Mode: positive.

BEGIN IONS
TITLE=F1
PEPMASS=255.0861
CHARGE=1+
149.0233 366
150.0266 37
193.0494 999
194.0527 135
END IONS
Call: Likely formula C12H14O6 ([M+H]+, ion C12H15O6+). Class: Benzene and substituted derivatives. It comes off at 2.4 min.
Structure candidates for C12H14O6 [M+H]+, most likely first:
- Bis(2-Hydroxyethyl) terephthalate, O=C(OCCO)c1ccc(C(=O)OCCO)cc1 31%
- bis(2-hydroxyethyl) benzene-1,2-dicarboxylate, O=C(OCCO)c1ccccc1C(=O)OCCO 16%
- other 53%
Peak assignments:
- 149.0233 C8H5O3+ (loss of C4H10O3)
- 193.0494 C10H9O4+ (loss of C2H6O2)

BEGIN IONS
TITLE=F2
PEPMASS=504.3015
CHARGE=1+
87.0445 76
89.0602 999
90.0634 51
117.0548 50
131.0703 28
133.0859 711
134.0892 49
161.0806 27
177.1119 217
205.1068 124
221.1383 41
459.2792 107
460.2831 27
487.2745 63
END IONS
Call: Likely formula C21H42O12 ([M+NH4]+, ion C21H46NO12+). It comes off at 2.5 min.
Structure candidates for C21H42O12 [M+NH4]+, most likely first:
- O=C(O)CCOCCOCCOCCOCCOCCOCCOCCOCCOCCO 15%
- COC(=O)COCCOCCOCCOCCOCCOCCOCCOCCOCCO 7%
- other 78%
Peak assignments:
- 87.0445 C4H7O2+
- 89.0602 C4H9O2+
- 117.0548 C5H9O3+
- 177.1119 C8H17O4+
- 205.1068 C9H17O5+
- 221.1383 C10H21O5+
- 459.2792 C20H43O11+ (loss of CH3NO)
- 487.2745 C21H43O12+ (loss of NH3)

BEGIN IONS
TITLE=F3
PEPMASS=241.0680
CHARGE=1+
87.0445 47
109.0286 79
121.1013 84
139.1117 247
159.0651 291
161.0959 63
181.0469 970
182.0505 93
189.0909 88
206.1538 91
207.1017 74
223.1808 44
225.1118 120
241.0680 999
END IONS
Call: Likely formula C9H14O6 ([M+Na]+, ion C9H14NaO6+). It comes off at 2.5 min.
Structure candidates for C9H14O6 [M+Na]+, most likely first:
- triacetin, CC(=O)OCC(COC(C)=O)OC(C)=O 17%
- other 83%
Peak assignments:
- 87.0445 C4H7O2+ (loss of C5H7NaO4)
- 109.0286 C6H5O2+ (loss of C3H9NaO4)
- 159.0651 C7H11O4+ (loss of C2H3NaO2)
- 181.0469 C7H10NaO4+ (loss of C2H4O2)
- 241.0680 C9H14NaO6+ precursor

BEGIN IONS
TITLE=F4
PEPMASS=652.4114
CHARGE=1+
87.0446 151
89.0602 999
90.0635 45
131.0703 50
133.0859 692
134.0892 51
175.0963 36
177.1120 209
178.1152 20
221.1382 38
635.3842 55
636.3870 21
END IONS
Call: Tentative: HO-PEG14-OH (C28H58O15, [M+NH4]+), OCCOCCOCCOCCOCCOCCOCCOCCOCCOCCOCCOCCOCCOCCO, or a close isomer. It comes off at 2.5 min.
Peak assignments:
- 87.0446 C4H7O2+
- 89.0602 C4H9O2+
- 131.0703 C6H11O3+
- 175.0963 C8H15O4+
- 177.1120 C8H17O4+
- 221.1382 C10H21O5+

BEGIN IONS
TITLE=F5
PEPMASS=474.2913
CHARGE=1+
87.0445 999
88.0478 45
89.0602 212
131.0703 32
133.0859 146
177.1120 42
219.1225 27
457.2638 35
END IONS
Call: Likely formula C20H40O11 ([M+NH4]+, ion C20H44NO11+). Class: Organooxygen compounds. It comes off at 2.5 min.
Structure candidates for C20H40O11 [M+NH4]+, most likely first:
- CC(=O)OCCOCCOCCOCCOCCOCCOCCOCCOCCO (in silico) 23%
- other 77%
Peak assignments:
- 87.0445 C4H7O2+
- 89.0602 C4H9O2+
- 177.1120 C8H17O4+

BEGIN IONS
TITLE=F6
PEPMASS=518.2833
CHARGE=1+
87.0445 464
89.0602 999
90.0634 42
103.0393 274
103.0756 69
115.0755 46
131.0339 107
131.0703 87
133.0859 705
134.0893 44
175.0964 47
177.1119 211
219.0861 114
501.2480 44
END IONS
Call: Likely formula C21H40O13 ([M+NH4]+, ion C21H44NO13+). It comes off at 2.6 min.
Peak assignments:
- 87.0445 C4H7O2+
- 89.0602 C4H9O2+
- 103.0393 C4H7O3+
- 103.0756 C5H11O2+
- 115.0755 C6H11O2+
- 131.0339 C5H7O4+
- 131.0703 C6H11O3+
- 175.0964 C8H15O4+
- 177.1119 C8H17O4+
- 219.0861 C9H15O6+

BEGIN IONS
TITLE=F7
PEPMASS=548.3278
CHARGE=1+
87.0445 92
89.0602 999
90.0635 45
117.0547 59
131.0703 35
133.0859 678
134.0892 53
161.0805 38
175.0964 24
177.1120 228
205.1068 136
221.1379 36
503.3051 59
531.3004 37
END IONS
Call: Likely formula C23H46O13 ([M+NH4]+, ion C23H50NO13+). Class: Carboxylic acids and derivatives. It comes off at 2.6 min.
Structure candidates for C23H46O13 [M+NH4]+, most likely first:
- O=C(O)CCOCCOCCOCCOCCOCCOCCOCCOCCOCCOCCO 20%
- COC(=O)COCCOCCOCCOCCOCCOCCOCCOCCOCCOCCO 12%
- O=COCCOCCOCCOCCOCCOCCOCCOCCOCCOCCOCCO (in silico) 11%
- other 57%
Peak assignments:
- 87.0445 C4H7O2+
- 89.0602 C4H9O2+
- 117.0547 C5H9O3+
- 177.1120 C8H17O4+
- 205.1068 C9H17O5+
- 503.3051 C22H47O12+ (loss of CH3NO)

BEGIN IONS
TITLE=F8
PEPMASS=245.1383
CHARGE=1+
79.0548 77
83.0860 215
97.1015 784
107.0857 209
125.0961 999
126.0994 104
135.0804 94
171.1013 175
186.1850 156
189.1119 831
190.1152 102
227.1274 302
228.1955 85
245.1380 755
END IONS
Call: The ion is C12H21O5+. It comes off at 2.6 min.
Peak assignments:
- 79.0548 C6H7+ (loss of C6H14O5)
- 83.0860 C6H11+ (loss of C6H10O5)
- 97.1015 C7H13+ (loss of C5H8O5)
- 107.0857 C8H11+ (loss of C4H10O5)
- 125.0961 C8H13O+ (loss of C4H8O4)
- 135.0804 C9H11O+ (loss of C3H10O4)
- 171.1013 C9H15O3+ (loss of C3H6O2)
- 189.1119 C9H17O4+ (loss of C3H4O)
- 227.1274 C12H19O4+ (loss of H2O)
- 245.1380 C12H21O5+ precursor

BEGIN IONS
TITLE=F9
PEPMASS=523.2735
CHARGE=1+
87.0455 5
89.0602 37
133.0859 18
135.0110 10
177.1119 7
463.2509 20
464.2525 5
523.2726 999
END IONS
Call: No confident match or formula. It comes off at 2.6 min.

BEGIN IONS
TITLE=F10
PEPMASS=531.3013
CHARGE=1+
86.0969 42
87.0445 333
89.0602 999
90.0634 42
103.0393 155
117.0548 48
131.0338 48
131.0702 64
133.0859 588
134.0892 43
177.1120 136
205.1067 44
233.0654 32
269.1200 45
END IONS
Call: The ion is C23H47O13+. It comes off at 2.6 min.
Peak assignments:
- 87.0445 C4H7O2+
- 89.0602 C4H9O2+
- 103.0393 C4H7O3+
- 117.0548 C5H9O3+
- 131.0338 C5H7O4+
- 131.0702 C6H11O3+
- 177.1120 C8H17O4+
- 205.1067 C9H17O5+

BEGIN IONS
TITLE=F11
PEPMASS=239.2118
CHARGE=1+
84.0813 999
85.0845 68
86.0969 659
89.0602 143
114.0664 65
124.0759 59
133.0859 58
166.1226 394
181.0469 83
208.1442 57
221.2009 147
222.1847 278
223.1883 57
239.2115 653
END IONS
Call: The ion is C14H27N2O+. It comes off at 2.6 min.
Peak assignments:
- 84.0813 C5H10N+ (loss of C9H17NO)
- 86.0969 C5H12N+ (loss of C9H15NO)
- 124.0759 C7H10NO+ (loss of C7H17N)
- 166.1226 C10H16NO+ (loss of C4H11N)
- 221.2009 C14H25N2+ (loss of H2O)
- 222.1847 C14H24NO+ (loss of NH3)
- 239.2115 C14H27N2O+ precursor

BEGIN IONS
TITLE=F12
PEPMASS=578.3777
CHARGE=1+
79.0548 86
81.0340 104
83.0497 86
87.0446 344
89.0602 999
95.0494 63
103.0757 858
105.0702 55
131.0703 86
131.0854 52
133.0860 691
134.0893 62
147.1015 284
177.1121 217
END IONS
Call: Likely formula C25H52O13 ([M+NH4]+, ion C25H56NO13+). Class: Organooxygen compounds. It comes off at 2.6 min.
Structure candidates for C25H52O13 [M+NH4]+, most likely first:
- COCCOCCOCCOCCOCCOCCOCCOCCOCCOCCOCCOCCO 30%
- OCCOCCOCCOCCOCCOCCCOCCOCCOCCOCCOCCOCCO (in silico) 3%
- other 67%
Peak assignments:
- 79.0548 C6H7+
- 81.0340 C5H5O+
- 83.0497 C5H7O+
- 87.0446 C4H7O2+
- 89.0602 C4H9O2+
- 95.0494 C6H7O+
- 103.0757 C5H11O2+
- 105.0702 C8H9+
- 131.0703 C6H11O3+
- 131.0854 C10H11+
- 147.1015 C7H15O3+
- 177.1121 C8H17O4+

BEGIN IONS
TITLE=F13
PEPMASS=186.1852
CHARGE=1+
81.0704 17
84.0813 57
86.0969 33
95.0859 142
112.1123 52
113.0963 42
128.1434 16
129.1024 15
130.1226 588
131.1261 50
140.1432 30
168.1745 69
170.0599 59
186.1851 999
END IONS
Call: The ion is C11H24NO+. It comes off at 2.6 min.
Peak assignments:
- 84.0813 C5H10N+ (loss of C6H14O)
- 86.0969 C5H12N+ (loss of C6H12O)
- 95.0859 C7H11+ (loss of C4H13NO)
- 112.1123 C7H14N+ (loss of C4H10O)
- 113.0963 C7H13O+ (loss of C4H11N)
- 130.1226 C7H16NO+ (loss of C4H8)
- 140.1432 C9H18N+ (loss of C2H6O)
- 168.1745 C11H22N+ (loss of H2O)
- 186.1851 C11H24NO+ precursor

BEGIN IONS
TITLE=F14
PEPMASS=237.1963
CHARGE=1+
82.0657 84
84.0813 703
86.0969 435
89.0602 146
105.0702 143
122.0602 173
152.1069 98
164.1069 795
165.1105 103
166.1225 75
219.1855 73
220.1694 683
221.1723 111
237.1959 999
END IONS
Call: Likely formula C14H24N2O ([M+H]+, ion C14H25N2O+). It comes off at 2.7 min.
Peak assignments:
- 82.0657 C5H8N+ (loss of C9H17NO)
- 84.0813 C5H10N+ (loss of C9H15NO)
- 86.0969 C5H12N+ (loss of C9H13NO)
- 105.0702 C8H9+ (loss of C6H16N2O)
- 122.0602 C7H8NO+ (loss of C7H17N)
- 152.1069 C9H14NO+ (loss of C5H11N)
- 164.1069 C10H14NO+ (loss of C4H11N)
- 166.1225 C10H16NO+ (loss of C4H9N)
- 219.1855 C14H23N2+ (loss of H2O)
- 220.1694 C14H22NO+ (loss of NH3)
- 237.1959 C14H25N2O+ precursor

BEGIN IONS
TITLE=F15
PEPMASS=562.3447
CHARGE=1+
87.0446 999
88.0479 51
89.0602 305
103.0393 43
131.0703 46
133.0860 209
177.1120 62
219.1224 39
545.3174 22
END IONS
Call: Likely formula C24H48O13 ([M+NH4]+, ion C24H52NO13+). Class: Organooxygen compounds. It comes off at 2.7 min.
Structure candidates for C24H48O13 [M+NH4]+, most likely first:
- CC(=O)OCCOCCOCCOCCOCCOCCOCCOCCOCCOCCOCCO (in silico) 22%
- other 78%
Peak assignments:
- 87.0446 C4H7O2+
- 89.0602 C4H9O2+
- 103.0393 C4H7O3+
- 131.0703 C6H11O3+
- 177.1120 C8H17O4+

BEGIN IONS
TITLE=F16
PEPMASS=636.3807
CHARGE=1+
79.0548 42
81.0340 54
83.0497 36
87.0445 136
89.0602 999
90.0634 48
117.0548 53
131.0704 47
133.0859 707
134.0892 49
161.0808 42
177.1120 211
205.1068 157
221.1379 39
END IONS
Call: Likely formula C27H54O15 ([M+NH4]+, ion C27H58NO15+). Class: Carboxylic acids and derivatives. It comes off at 2.7 min.
Structure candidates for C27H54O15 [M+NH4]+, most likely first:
- O=C(O)CCOCCOCCOCCOCCOCCOCCOCCOCCOCCOCCOCCOCCO 18%
- COC(=O)COCCOCCOCCOCCOCCOCCOCCOCCOCCOCCOCCOCCO 13%
- O=COCCOCCOCCOCCOCCOCCOCCOCCOCCOCCOCCOCCOCCO (in silico) 5%
- other 64%
Peak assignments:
- 79.0548 C6H7+
- 81.0340 C5H5O+
- 87.0445 C4H7O2+
- 89.0602 C4H9O2+
- 117.0548 C5H9O3+
- 131.0704 C6H11O3+
- 161.0808 C7H13O4+
- 177.1120 C8H17O4+
- 205.1068 C9H17O5+

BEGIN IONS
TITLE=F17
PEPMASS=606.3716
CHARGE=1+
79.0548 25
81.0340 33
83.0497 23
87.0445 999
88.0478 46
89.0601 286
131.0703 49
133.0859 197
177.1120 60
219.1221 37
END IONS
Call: Likely formula C26H52O14 ([M+NH4]+, ion C26H56NO14+). It comes off at 2.8 min.
Structure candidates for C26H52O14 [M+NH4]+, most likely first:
- CC(=O)OCCOCCOCCOCCOCCOCCOCCOCCOCCOCCOCCOCCO (in silico) 23%
- other 77%
Peak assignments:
- 87.0445 C4H7O2+
- 89.0601 C4H9O2+
- 131.0703 C6H11O3+
- 177.1120 C8H17O4+

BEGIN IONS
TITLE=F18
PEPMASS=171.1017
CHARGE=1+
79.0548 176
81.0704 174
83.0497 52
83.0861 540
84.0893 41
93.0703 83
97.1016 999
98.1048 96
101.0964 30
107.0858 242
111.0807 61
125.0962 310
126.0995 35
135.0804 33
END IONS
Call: The ion is C9H15O3+. It comes off at 2.8 min.
Peak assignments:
- 79.0548 C6H7+ (loss of C3H8O3)
- 81.0704 C6H9+ (loss of C3H6O3)
- 83.0497 C5H7O+ (loss of C4H8O2)
- 83.0861 C6H11+ (loss of C3H4O3)
- 93.0703 C7H9+ (loss of C2H6O3)
- 97.1016 C7H13+ (loss of C2H2O3)
- 107.0858 C8H11+ (loss of CH2O2 + H2O)
- 111.0807 C7H11O+ (loss of C2H4O2)
- 125.0962 C8H13O+ (loss of CH2O2)

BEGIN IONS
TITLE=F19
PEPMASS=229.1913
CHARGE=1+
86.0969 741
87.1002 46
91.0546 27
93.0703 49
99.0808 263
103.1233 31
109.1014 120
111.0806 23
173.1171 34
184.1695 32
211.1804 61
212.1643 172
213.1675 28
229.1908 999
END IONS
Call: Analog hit: C5:0 Cadaverine | CCCCC(=O)NCCCCCN | [M+H]+ | delta +42.0106 | +C2H2O. Ion C12H25N2O2+, neutral C12H24N2O2. The formula is firmer than the structure. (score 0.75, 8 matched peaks). It comes off at 2.8 min.
Peak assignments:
- 86.0969 C5H12N+ (loss of C7H13NO2)
- 99.0808 C6H11O+ (loss of C6H14N2O)
- 103.1233 C5H15N2+ (loss of C7H10O2)
- 111.0806 C7H11O+ (loss of C5H14N2O)
- 212.1643 C12H22NO2+ (loss of NH3)
- 229.1908 C12H25N2O2+ precursor

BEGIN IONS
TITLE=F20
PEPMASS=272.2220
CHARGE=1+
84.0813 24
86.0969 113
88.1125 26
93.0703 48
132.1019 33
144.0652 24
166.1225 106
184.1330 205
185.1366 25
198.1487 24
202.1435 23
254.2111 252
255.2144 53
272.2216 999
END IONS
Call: Likely formula C15H29NO3 ([M+H]+, ion C15H30NO3+). It comes off at 2.9 min.
Structure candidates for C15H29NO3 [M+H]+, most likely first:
- CCC(C)CNC(=O)CCCCCCCCC(=O)O (in silico) 7%
- CCCCCNC(=O)CCCCCCCCC(=O)O (in silico) 4%
- other 89%
Peak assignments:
- 84.0813 C5H10N+ (loss of C10H20O3)
- 86.0969 C5H12N+ (loss of C10H18O3)
- 88.1125 C5H14N+ (loss of C10H16O3)
- 93.0703 C7H9+ (loss of C8H21NO3)
- 132.1019 C6H14NO2+ (loss of C9H16O)
- 144.0652 C6H10NO3+ (loss of C9H20)
- 184.1330 C10H18NO2+ (loss of C5H12O)
- 198.1487 C11H20NO2+ (loss of C4H10O)
- 202.1435 C10H20NO3+ (loss of C5H10)
- 254.2111 C15H28NO2+ (loss of H2O)
- 272.2216 C15H30NO3+ precursor

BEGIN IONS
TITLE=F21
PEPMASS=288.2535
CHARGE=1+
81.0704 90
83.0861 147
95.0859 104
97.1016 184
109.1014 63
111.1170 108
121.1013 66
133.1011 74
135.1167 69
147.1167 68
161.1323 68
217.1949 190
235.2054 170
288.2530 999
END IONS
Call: Likely formula C16H30O3 ([M+NH4]+, ion C16H34NO3+). It comes off at 2.9 min.
Peak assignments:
- 81.0704 C6H9+
- 83.0861 C6H11+
- 95.0859 C7H11+ (loss of C9H23NO3)
- 97.1016 C7H13+ (loss of C9H21NO3)
- 109.1014 C8H13+ (loss of C8H21NO3)
- 111.1170 C8H15+ (loss of C8H19NO3)
- 121.1013 C9H13+ (loss of C7H21NO3)
- 135.1167 C10H15+ (loss of C6H19NO3)
- 147.1167 C11H15+ (loss of C5H19NO3)
- 217.1949 C16H25+ (loss of H9NO3)
- 235.2054 C16H27O+ (loss of 2 H2O + NH3)
- 288.2530 C16H34NO3+ precursor

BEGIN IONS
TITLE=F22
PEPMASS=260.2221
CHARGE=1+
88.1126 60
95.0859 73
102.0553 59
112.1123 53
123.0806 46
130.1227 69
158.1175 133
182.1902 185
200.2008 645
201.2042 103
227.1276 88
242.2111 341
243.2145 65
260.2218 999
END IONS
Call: Likely formula C14H29NO3 ([M+H]+, ion C14H30NO3+). It comes off at 3.0 min.
Peak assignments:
- 88.1126 C5H14N+ (loss of C9H16O3)
- 95.0859 C7H11+ (loss of C7H19NO3)
- 102.0553 C4H8NO2+ (loss of C10H22O)
- 112.1123 C7H14N+ (loss of C7H16O3)
- 123.0806 C8H11O+ (loss of C6H19NO2)
- 130.1227 C7H16NO+ (loss of C7H14O2)
- 158.1175 C8H16NO2+ (loss of C6H14O)
- 182.1902 C12H24N+ (loss of C2H6O3)
- 200.2008 C12H26NO+ (loss of C2H4O2)
- 242.2111 C14H28NO2+ (loss of H2O)
- 260.2218 C14H30NO3+ precursor

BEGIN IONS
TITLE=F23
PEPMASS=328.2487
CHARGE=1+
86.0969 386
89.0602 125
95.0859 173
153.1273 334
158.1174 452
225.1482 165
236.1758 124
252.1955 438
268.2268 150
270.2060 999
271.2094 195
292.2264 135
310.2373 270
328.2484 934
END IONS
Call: The ion is C18H34NO4+. It comes off at 3.0 min.
Peak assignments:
- 86.0969 C5H12N+
- 95.0859 C7H11+
- 153.1273 C10H17O+ (loss of C8H17NO3)
- 158.1174 C8H16NO2+ (loss of C10H18O2)
- 225.1482 C13H21O3+ (loss of C5H13NO)
- 252.1955 C15H26NO2+ (loss of C3H8O2)
- 268.2268 C16H30NO2+ (loss of C2H4O2)
- 270.2060 C15H28NO3+ (loss of C3H6O)
- 292.2264 C18H30NO2+ (loss of 2 H2O)
- 310.2373 C18H32NO3+ (loss of H2O)
- 328.2484 C18H34NO4+ precursor

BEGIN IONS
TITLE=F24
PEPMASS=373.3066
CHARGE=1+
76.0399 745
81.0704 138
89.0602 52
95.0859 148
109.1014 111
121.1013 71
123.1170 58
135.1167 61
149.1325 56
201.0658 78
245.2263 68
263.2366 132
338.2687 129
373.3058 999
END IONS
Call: C20H41N2O4+ fits the precursor and fragments; [M+NH4]+ of C20H37NO4. Structure not assigned. It comes off at 3.1 min.
Peak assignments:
- 76.0399 C2H6NO2+
- 81.0704 C6H9+
- 95.0859 C7H11+
- 109.1014 C8H13+
- 121.1013 C9H13+
- 123.1170 C9H15+
- 135.1167 C10H15+
- 149.1325 C11H17+
- 245.2263 C18H29+ (loss of C2H12N2O4)
- 263.2366 C18H31O+ (loss of C2H10N2O3)
- 338.2687 C20H36NO3+ (loss of H2O + NH3)
- 373.3058 C20H41N2O4+ precursor

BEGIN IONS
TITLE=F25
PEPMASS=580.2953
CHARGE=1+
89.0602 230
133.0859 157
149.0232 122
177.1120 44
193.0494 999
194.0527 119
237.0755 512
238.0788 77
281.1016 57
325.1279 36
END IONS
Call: Likely formula C26H42O13 ([M+NH4]+, ion C26H46NO13+). Class: Benzene and substituted derivatives. It comes off at 3.1 min.
Peak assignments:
- 89.0602 C4H9O2+
- 149.0232 C8H5O3+
- 177.1120 C8H17O4+
- 193.0494 C10H9O4+
- 237.0755 C12H13O5+
- 281.1016 C14H17O6+

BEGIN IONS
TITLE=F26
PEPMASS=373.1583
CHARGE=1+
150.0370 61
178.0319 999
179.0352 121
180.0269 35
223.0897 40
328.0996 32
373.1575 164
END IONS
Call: Putatively Desacetyldiltiazem (C20H24N2O3S, [M+H]+): c1cc(OC)ccc1C1Sc2ccccc2N(CCN(C)C)C(=O)C1O No standard was run, so an isomer is possible. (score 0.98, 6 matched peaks). It comes off at 3.2 min.
Peak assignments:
- 150.0370 C8H8NS+
- 178.0319 C9H8NOS+ (loss of C11H17NO2)
- 223.0897 C11H15N2OS+ (loss of C9H10O2)
- 328.0996 C18H18NO3S+ (loss of C2H7N)
- 373.1575 C20H25N2O3S+ precursor

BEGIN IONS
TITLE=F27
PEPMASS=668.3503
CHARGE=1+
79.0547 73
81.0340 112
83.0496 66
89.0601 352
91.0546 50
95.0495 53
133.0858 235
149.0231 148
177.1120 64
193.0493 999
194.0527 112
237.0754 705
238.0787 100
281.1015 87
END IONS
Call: Likely formula C30H50O15 ([M+NH4]+, ion C30H54NO15+). Class: Benzene and substituted derivatives. It comes off at 3.2 min.
Peak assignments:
- 79.0547 C6H7+
- 81.0340 C5H5O+
- 83.0496 C5H7O+
- 89.0601 C4H9O2+
- 91.0546 C7H7+
- 95.0495 C6H7O+
- 149.0231 C8H5O3+
- 177.1120 C8H17O4+
- 193.0493 C10H9O4+
- 237.0754 C12H13O5+
- 281.1015 C14H17O6+

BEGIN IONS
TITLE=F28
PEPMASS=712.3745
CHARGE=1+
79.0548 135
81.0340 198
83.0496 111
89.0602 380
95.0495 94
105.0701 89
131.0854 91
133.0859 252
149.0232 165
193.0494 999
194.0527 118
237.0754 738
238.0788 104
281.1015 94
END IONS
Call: Likely formula C32H54O16 ([M+NH4]+, ion C32H58NO16+). Class: Benzene and substituted derivatives. It comes off at 3.2 min.
Structure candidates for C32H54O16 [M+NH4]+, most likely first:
- O=C(OCCOCCOCCOCCOCCOCCO)c1ccccc1C(=O)OCCOCCOCCOCCOCCOCCO (in silico) 9%
- O=C(OCCOCCOCCOCCOCCOCCO)c1ccc(C(=O)OCCOCCOCCOCCOCCOCCO)cc1 (in silico) 3%
- other 88%
Peak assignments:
- 79.0548 C6H7+
- 81.0340 C5H5O+
- 83.0496 C5H7O+
- 89.0602 C4H9O2+
- 95.0495 C6H7O+
- 105.0701 C8H9+
- 131.0854 C10H11+
- 149.0232 C8H5O3+
- 193.0494 C10H9O4+
- 237.0754 C12H13O5+
- 281.1015 C14H17O6+

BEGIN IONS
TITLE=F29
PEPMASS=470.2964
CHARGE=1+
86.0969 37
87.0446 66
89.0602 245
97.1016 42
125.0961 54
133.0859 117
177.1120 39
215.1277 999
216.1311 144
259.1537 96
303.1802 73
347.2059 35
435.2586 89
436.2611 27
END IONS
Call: Likely formula C21H40O10 ([M+NH4]+, ion C21H44NO10+). It comes off at 3.3 min.
Structure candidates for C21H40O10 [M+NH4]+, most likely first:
- O=C(O)CCCCCCCC(=O)OCCOCCOCCOCCOCCOCCO (in silico) 19%
- other 81%
Peak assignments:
- 87.0446 C4H7O2+
- 89.0602 C4H9O2+
- 97.1016 C7H13+
- 125.0961 C8H13O+
- 215.1277 C11H19O4+
- 435.2586 C21H39O9+ (loss of H2O + NH3)

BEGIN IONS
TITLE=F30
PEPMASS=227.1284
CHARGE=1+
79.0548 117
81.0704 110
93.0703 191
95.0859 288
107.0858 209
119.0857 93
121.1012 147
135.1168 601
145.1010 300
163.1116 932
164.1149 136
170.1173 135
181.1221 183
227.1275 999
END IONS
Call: Likely formula C12H18O4 ([M+H]+, ion C12H19O4+). It comes off at 3.4 min.
Peak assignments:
- 79.0548 C6H7+ (loss of C6H12O4)
- 81.0704 C6H9+ (loss of C6H10O4)
- 93.0703 C7H9+ (loss of C5H10O4)
- 95.0859 C7H11+ (loss of C5H8O4)
- 107.0858 C8H11+ (loss of C4H8O4)
- 119.0857 C9H11+ (loss of C3H8O4)
- 121.1012 C9H13+ (loss of C3H6O4)
- 135.1168 C10H15+ (loss of C2H4O4)
- 145.1010 C11H13+ (loss of CH6O4)
- 163.1116 C11H15O+ (loss of CH2O2 + H2O)
- 181.1221 C11H17O2+ (loss of CH2O2)
- 227.1275 C12H19O4+ precursor

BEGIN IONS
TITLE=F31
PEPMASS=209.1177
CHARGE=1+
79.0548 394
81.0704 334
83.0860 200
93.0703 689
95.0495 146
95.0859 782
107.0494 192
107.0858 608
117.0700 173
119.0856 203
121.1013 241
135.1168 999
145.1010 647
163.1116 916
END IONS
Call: Level 3: related to the [M+H]+ ion of Dihydroactinidiolide, CC1(C)CCCC2(C)OC(=O)C=C12, with +CO (+27.9949 Da). That gives C12H16O3 ([M+H]+). Treat the relationship as a lead only. It comes off at 3.4 min.
Peak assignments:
- 79.0548 C6H7+ (loss of C6H10O3)
- 81.0704 C6H9+ (loss of C6H8O3)
- 93.0703 C7H9+ (loss of C5H8O3)
- 95.0495 C6H7O+ (loss of C6H10O2)
- 95.0859 C7H11+ (loss of C5H6O3)
- 107.0494 C7H7O+ (loss of C5H10O2)
- 107.0858 C8H11+ (loss of C4H6O3)
- 117.0700 C9H9+ (loss of C3H8O3)
- 119.0856 C9H11+ (loss of C3H6O3)
- 121.1013 C9H13+ (loss of C3H4O3)
- 135.1168 C10H15+ (loss of C2H2O3)
- 145.1010 C11H13+ (loss of CH2O2 + H2O)
- 163.1116 C11H15O+ (loss of CH2O2)

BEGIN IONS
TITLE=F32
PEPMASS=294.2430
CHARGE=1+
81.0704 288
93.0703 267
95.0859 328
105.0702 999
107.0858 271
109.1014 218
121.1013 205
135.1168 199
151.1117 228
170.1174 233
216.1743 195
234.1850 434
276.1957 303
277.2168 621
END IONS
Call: The ion is C18H32NO2+. It comes off at 3.4 min.
Peak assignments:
- 81.0704 C6H9+
- 93.0703 C7H9+
- 95.0859 C7H11+ (loss of C11H21NO2)
- 105.0702 C8H9+ (loss of C10H23NO2)
- 107.0858 C8H11+ (loss of C10H21NO2)
- 109.1014 C8H13+ (loss of C10H19NO2)
- 121.1013 C9H13+ (loss of C9H19NO2)
- 135.1168 C10H15+ (loss of C8H17NO2)
- 151.1117 C10H15O+ (loss of C8H17NO)
- 170.1174 C9H16NO2+ (loss of C9H16)
- 216.1743 C15H22N+ (loss of C3H10O2)
- 234.1850 C15H24NO+ (loss of C3H8O)
- 277.2168 C18H29O2+ (loss of NH3)

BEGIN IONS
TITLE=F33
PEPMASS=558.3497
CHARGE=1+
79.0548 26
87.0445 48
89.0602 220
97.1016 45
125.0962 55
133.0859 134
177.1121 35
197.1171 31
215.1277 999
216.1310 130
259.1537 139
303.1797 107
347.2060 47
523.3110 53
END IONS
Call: Likely formula C25H48O12 ([M+NH4]+, ion C25H52NO12+). It comes off at 3.4 min.
Structure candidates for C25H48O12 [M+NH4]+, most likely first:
- O=C(O)CCCCCCCC(=O)OCCOCCOCCOCCOCCOCCOCCOCCO (in silico) 13%
- O=C(CCCCCCCC(=O)OCCOCCOCCOCCO)OCCOCCOCCOCCO (in silico) 9%
- other 78%
Peak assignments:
- 87.0445 C4H7O2+
- 89.0602 C4H9O2+
- 97.1016 C7H13+
- 125.0962 C8H13O+
- 215.1277 C11H19O4+
- 259.1537 C13H23O5+
- 303.1797 C15H27O6+
- 523.3110 C25H47O11+ (loss of H2O + NH3)

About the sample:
Source: Homo sapiens
Acquired on: Q Exactive
Preparation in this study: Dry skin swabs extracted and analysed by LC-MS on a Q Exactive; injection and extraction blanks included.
Material: skin swab, left hip (dry swab)
Clinical group: post rupture
Time: 12 days since placement
Data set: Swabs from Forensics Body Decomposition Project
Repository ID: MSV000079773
